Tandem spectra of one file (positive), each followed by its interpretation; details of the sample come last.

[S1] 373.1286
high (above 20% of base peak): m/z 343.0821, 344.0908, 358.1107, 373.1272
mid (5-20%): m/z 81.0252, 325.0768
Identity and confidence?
Ion formula C20H21O7+; adduct and structure open. Retention 25 s.
Structure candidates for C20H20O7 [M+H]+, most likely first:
15% 3,4',5,6,7-Pentamethoxyflavone, COc1ccc(-c2oc3cc(OC)c(OC)c(OC)c3c(=O)c2OC)cc1
11% Tangeritin, COc1ccc(-c2cc(=O)c3c(OC)c(OC)c(OC)c(OC)c3o2)cc1
6% Auranetin, COc1ccc(-c2oc3c(OC)c(OC)c(OC)cc3c(=O)c2OC)cc1
68% other
Peak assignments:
343.0821 C18H15O7+
344.0908 C18H16O7+•
373.1272 C20H21O7+ (precursor)

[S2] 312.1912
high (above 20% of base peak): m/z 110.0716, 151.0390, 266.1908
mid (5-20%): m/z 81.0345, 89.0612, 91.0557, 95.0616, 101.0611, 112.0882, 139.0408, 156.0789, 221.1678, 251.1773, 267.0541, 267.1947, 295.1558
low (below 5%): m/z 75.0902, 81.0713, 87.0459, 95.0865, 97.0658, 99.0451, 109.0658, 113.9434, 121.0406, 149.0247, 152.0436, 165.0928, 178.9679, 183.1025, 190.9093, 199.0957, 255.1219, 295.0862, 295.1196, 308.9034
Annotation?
Not annotated. Retention 74 s.

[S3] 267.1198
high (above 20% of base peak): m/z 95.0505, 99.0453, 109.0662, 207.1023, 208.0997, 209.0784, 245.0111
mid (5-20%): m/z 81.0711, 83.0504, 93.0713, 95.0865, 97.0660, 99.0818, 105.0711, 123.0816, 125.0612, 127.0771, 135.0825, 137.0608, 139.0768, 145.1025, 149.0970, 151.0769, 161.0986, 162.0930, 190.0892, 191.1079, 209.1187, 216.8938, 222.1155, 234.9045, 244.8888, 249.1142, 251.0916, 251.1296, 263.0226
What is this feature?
Unassigned. Retention 75 s.

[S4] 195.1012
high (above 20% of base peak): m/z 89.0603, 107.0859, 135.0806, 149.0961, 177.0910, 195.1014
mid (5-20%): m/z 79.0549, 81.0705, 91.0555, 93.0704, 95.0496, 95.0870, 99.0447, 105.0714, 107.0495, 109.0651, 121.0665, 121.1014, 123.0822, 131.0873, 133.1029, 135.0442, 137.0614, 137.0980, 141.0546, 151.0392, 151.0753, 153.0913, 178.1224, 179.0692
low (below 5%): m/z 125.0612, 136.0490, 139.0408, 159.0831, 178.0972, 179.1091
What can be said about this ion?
Ion formula C11H15O3+; adduct and structure open. Retention 85 s.
Peak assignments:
79.0549 C6H7+
81.0705 C6H9+
93.0704 C7H9+
95.0496 C6H7O+
99.0447 C5H7O2+
107.0495 C7H7O+
107.0859 C8H11+
109.0651 C7H9O+
121.1014 C9H13+
135.0442 C8H7O2+
135.0806 C9H11O+
141.0546 C7H9O3+
149.0961 C10H13O+
151.0392 C8H7O3+
151.0753 C9H11O2+
153.0913 C9H13O2+
177.0910 C11H13O2+
195.1014 C11H15O3+ (precursor)

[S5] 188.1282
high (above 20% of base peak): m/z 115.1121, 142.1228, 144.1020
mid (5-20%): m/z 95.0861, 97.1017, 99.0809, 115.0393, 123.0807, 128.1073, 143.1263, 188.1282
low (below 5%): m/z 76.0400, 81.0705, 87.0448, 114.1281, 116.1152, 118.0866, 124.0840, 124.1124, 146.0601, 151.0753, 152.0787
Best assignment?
Likely formula C9H17NO3 ([M+H]+, ion C9H18NO3+). Retention 97 s.
Peak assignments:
81.0705 C6H9+
95.0861 C7H11+
97.1017 C7H13+
99.0809 C6H11O+
114.1281 C7H16N+
115.0393 C5H7O3+
115.1121 C7H15O+
128.1073 C7H14NO+
142.1228 C8H16NO+
144.1020 C7H14NO2+
188.1282 C9H18NO3+ (precursor)

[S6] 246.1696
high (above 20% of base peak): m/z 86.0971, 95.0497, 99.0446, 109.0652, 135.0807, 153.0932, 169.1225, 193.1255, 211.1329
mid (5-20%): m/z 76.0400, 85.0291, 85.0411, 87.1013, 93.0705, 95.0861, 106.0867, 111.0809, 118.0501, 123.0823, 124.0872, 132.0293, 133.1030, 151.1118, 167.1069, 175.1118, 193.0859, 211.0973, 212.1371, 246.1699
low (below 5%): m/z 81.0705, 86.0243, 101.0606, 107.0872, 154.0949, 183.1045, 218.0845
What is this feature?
Ion formula C12H24NO4+; adduct and structure open. Retention 111 s.
Peak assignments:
81.0705 C6H9+
85.0291 C4H5O2+
93.0705 C7H9+
95.0497 C6H7O+
95.0861 C7H11+
99.0446 C5H7O2+
101.0606 C5H9O2+
109.0652 C7H9O+
111.0809 C7H11O+
135.0807 C9H11O+
151.1118 C10H15O+
167.1069 C10H15O2+
169.1225 C10H17O2+
175.1118 C12H15O+
211.1329 C12H19O3+
246.1699 C12H24NO4+ (precursor)

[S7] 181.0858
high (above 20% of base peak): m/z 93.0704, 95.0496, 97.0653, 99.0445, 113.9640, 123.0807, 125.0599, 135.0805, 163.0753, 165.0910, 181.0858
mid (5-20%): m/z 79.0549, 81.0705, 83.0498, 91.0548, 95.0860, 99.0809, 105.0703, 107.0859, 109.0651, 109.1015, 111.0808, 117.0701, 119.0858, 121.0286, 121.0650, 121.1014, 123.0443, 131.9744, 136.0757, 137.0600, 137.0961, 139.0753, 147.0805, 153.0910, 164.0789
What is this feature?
Ion formula C10H13O3+; adduct and structure open. Retention 116 s.
Peak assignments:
79.0549 C6H7+
81.0705 C6H9+
83.0498 C5H7O+
91.0548 C7H7+
93.0704 C7H9+
95.0496 C6H7O+
95.0860 C7H11+
97.0653 C6H9O+
99.0445 C5H7O2+
99.0809 C6H11O+
105.0703 C8H9+
107.0859 C8H11+
109.0651 C7H9O+
109.1015 C8H13+
111.0808 C7H11O+
117.0701 C9H9+
119.0858 C9H11+
121.0286 C7H5O2+
121.0650 C8H9O+
123.0443 C7H7O2+
125.0599 C7H9O2+
135.0805 C9H11O+
137.0600 C8H9O2+
137.0961 C9H13O+
139.0753 C8H11O2+
153.0910 C9H13O2+
163.0753 C10H11O2+
181.0858 C10H13O3+ (precursor)

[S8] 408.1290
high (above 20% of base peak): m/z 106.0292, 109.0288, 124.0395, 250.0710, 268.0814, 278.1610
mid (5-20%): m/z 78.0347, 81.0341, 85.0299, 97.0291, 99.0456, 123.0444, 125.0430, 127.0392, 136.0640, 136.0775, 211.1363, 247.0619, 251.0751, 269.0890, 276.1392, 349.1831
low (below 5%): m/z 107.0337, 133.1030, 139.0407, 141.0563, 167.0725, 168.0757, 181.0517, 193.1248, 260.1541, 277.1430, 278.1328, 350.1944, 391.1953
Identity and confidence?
Likely formula C19H21NO9 ([M+H]+, ion C19H22NO9+). Retention 126 s.
Structure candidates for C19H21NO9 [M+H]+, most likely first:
7% COc1cc(O)ccc1OC1OC(COC(=O)c2cccnc2)C(O)C(O)C1O (in silico)
3% COc1cc(OC2OC(COC(=O)c3cccnc3)C(O)C(O)C2O)ccc1O (in silico)
90% other
Peak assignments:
78.0347 C5H4N+
81.0341 C5H5O+
97.0291 C5H5O2+
106.0292 C6H4NO+
109.0288 C6H5O2+
123.0444 C7H7O2+
124.0395 C6H6NO2+
127.0392 C6H7O3+
250.0710 C12H12NO5+
268.0814 C12H14NO6+

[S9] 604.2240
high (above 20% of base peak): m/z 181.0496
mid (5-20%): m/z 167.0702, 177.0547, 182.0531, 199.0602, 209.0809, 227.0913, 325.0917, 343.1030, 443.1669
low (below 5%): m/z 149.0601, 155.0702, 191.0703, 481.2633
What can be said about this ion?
Likely formula C26H34O15 ([M+NH4]+, ion C26H38NO15+). Class: Tannins. Retention 126 s.
Structure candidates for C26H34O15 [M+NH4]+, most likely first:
45% COc1cc(C(=O)OCC2OC(OC(CO)C(O)c3cc(OC)c(O)c(OC)c3)C(O)C(O)C2O)cc(OC)c1O
10% COc1cc(C(=O)OCC2OC(Oc3c(OC)cc(C(O)C(O)CO)cc3OC)C(O)C(O)C2O)cc(OC)c1O (in silico)
45% other
Peak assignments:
167.0702 C9H11O3+
177.0547 C10H9O3+
181.0496 C9H9O4+
199.0602 C9H11O5+
209.0809 C11H13O4+
227.0913 C11H15O5+
325.0917 C15H17O8+
343.1030 C15H19O9+

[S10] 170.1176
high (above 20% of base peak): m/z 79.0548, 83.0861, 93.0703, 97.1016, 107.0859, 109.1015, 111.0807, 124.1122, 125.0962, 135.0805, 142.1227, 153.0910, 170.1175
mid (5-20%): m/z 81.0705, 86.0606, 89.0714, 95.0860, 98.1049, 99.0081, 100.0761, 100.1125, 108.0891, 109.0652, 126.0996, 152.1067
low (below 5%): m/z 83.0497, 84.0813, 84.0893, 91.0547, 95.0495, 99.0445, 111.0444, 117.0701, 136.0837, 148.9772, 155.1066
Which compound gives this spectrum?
Ion formula C9H16NO2+; adduct and structure open. Retention 132 s.
Structure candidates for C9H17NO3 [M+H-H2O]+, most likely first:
10% 9-amino-9-oxononanoic acid, NC(=O)CCCCCCCC(=O)O
90% other
Peak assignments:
79.0548 C6H7+
81.0705 C6H9+
83.0497 C5H7O+
83.0861 C6H11+
86.0606 C4H8NO+
91.0547 C7H7+
93.0703 C7H9+
95.0495 C6H7O+
95.0860 C7H11+
97.1016 C7H13+
100.0761 C5H10NO+
100.1125 C6H14N+
107.0859 C8H11+
109.0652 C7H9O+
109.1015 C8H13+
111.0807 C7H11O+
124.1122 C8H14N+
135.0805 C9H11O+
142.1227 C8H16NO+
152.1067 C9H14NO+
153.0910 C9H13O2+
170.1175 C9H16NO2+ (precursor)

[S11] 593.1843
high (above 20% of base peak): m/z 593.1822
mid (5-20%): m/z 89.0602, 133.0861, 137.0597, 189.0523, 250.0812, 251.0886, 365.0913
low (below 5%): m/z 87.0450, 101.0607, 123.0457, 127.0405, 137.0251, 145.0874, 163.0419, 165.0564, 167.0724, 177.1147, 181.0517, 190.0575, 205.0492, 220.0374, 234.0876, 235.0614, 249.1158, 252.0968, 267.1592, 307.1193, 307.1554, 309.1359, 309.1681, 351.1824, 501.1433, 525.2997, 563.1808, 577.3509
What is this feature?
Likely formula C26H34O14 ([M+Na]+, ion C26H34NaO14+). Retention 138 s.
Structure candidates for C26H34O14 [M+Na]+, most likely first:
13% COc1cc(C(=O)OCC2OC(Oc3c(OC)cc(CC(O)CO)cc3OC)C(O)C(O)C2O)cc(OC)c1O (in silico)
87% other
Peak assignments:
87.0450 C4H7O2+
89.0602 C4H9O2+
101.0607 C5H9O2+
133.0861 C6H13O3+
137.0597 C8H9O2+
189.0523 C9H10NaO3+
205.0492 C11H9O4+
220.0374 C11H8O5+•
235.0614 C12H11O5+
250.0812 C11H15NaO5+•
251.0886 C11H16NaO5+
267.1592 C15H23O4+
307.1193 C16H19O6+
307.1554 C17H23O5+
309.1681 C15H26NaO5+
351.1824 C19H27O6+
593.1822 C26H34NaO14+ (precursor)

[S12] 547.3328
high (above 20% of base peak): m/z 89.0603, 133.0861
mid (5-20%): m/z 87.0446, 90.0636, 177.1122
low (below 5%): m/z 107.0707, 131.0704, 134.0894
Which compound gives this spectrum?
Ion formula C24H51O13+; adduct and structure open. Class: Organooxygen compounds. Retention 146 s.
Peak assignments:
87.0446 C4H7O2+
89.0603 C4H9O2+
133.0861 C6H13O3+
177.1122 C8H17O4+

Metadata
Source: Homo sapiens
Acquired on: Q Exactive
Preparation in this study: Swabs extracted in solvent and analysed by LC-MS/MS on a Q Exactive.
Sample metadata: material: skin swab
Project: MS Group 3 through 3
Accession: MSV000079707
